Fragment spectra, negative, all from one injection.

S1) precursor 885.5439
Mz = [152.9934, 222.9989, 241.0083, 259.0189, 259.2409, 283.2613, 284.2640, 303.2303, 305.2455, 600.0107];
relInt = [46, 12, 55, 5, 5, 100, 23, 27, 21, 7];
label = ["", "C6H8O7P-", "", "C6H12O9P-", "C19H31-", "C18H35O2-", "", "C20H31O2-", "C20H33O2-", ""]
Interpretation: Head-group and chain ions give phosphatidylinositol: PI 18:0_20:4, C47H83O13P, [M-H]-. Chain lengths come from the fragments; sn-positions and double-bond positions are open. It comes off at 5.5 min. Energy setting: 68.

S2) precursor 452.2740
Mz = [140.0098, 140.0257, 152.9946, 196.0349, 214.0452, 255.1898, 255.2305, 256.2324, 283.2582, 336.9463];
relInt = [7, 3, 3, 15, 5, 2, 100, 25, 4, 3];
label = ["C2H7NO4P-", "", "", "", "", "", "C16H31O2-", "", "", ""]
Interpretation: [M-H]- of LPE 16:0, C21H44NO7P (rule-based lipid annotation). It comes off at 5.3 min. Energy setting: 34.

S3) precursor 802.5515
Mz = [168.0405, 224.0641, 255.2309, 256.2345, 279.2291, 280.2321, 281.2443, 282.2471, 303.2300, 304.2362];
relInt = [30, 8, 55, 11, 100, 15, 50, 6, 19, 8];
label = ["C8H8O4-•", "", "C16H31O2-", "", "C18H31O2-", "", "", "", "C20H31O2-", ""]
Interpretation: [M+HCOO]- of PC 34:2, C42H80NO8P. It comes off at 1.4 min. Energy setting: 62.

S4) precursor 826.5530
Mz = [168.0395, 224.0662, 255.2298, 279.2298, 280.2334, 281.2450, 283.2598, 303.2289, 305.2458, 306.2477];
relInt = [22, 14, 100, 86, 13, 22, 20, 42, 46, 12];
label = ["", "C7H15NO5P-", "C16H31O2-", "C18H31O2-", "", "C18H33O2-", "", "C20H31O2-", "C20H33O2-", ""]
Interpretation: C45H81NO10P-; most likely C44H80NO8P as [M+HCOO]-. No structure assigned. Likely class: Glycerophospholipids. It comes off at 1.2 min. Energy setting: 64.

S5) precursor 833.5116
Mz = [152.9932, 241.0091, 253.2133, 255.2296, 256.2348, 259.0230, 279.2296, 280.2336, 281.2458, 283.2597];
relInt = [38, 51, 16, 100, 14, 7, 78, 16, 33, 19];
label = ["", "C6H10O8P-", "", "C16H31O2-", "", "C13H7O6-", "C18H31O2-", "", "C18H33O2-", ""]
Interpretation: Lipid: PI 16:0_18:2 (C43H79O13P, [M-H]-). It comes off at 5.5 min. Energy setting: 64.

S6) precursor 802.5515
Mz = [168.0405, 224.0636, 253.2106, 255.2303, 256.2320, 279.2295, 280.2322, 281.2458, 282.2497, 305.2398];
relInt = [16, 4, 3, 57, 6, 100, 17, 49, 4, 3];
label = ["C8H8O4-•", "", "", "C16H31O2-", "", "C18H31O2-", "", "C18H33O2-", "", ""]
Interpretation: [M+HCOO]- of PC 34:2, C42H80NO8P. It comes off at 1.2 min. Energy setting: 62.

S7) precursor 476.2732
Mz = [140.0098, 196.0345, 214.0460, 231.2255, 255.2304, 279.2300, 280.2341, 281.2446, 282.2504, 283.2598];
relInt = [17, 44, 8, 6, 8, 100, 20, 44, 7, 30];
label = ["C2H7NO4P-", "", "C5H13NO6P-", "", "C16H31O2-", "C18H31O2-", "", "C18H33O2-", "", ""]
Interpretation: Lipid: LPE 18:2 (C23H44NO7P, [M-H]-). It comes off at 5.3 min. Energy setting: 36.

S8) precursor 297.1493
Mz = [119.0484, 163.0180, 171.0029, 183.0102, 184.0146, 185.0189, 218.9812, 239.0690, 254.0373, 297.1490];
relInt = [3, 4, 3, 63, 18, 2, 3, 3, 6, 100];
label = ["C8H7O-", "", "", "C8H7O3S-", "", "", "", "", "", "C16H25O3S- (precursor)"]
Interpretation: C16H25O3S-; most likely C16H26O3S as [M-H]-. No structure assigned. Likely class: Benzene and substituted derivatives. It comes off at 21.4 min. Energy setting: 21.
Chance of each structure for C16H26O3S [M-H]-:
4-decan-2-ylbenzenesulfonic acid, CCCCCCCCC(C)c1ccc(S(=O)(=O)O)cc1, p=23%
4-decan-3-ylbenzenesulfonic acid, CCCCCCCC(CC)c1ccc(S(=O)(=O)O)cc1, p=6%
C10-LAS, CCCCCCC(CCC)c1ccc(S(=O)(=O)O)cc1, p=4%
4-decan-5-ylbenzenesulfonic acid, CCCCCC(CCCC)c1ccc(S(=O)(=O)O)cc1, p=4%
not listed, p=63%

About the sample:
Organism or sample type: Homo sapiens
Acquired on: Agilent 6550 QTOF
Study design: Case-control metabolomics of follicular fluid from women undergoing IVF, comparing women with unexplained infertility to controls whose male partners had abnormal semen parameters. Samples were analysed by HILIC and reversed-phase LC-MS/MS in positive and negative modes.
Method: HILIC negative mode
Material: follicular fluid
Clinical group: unexplained infertility
This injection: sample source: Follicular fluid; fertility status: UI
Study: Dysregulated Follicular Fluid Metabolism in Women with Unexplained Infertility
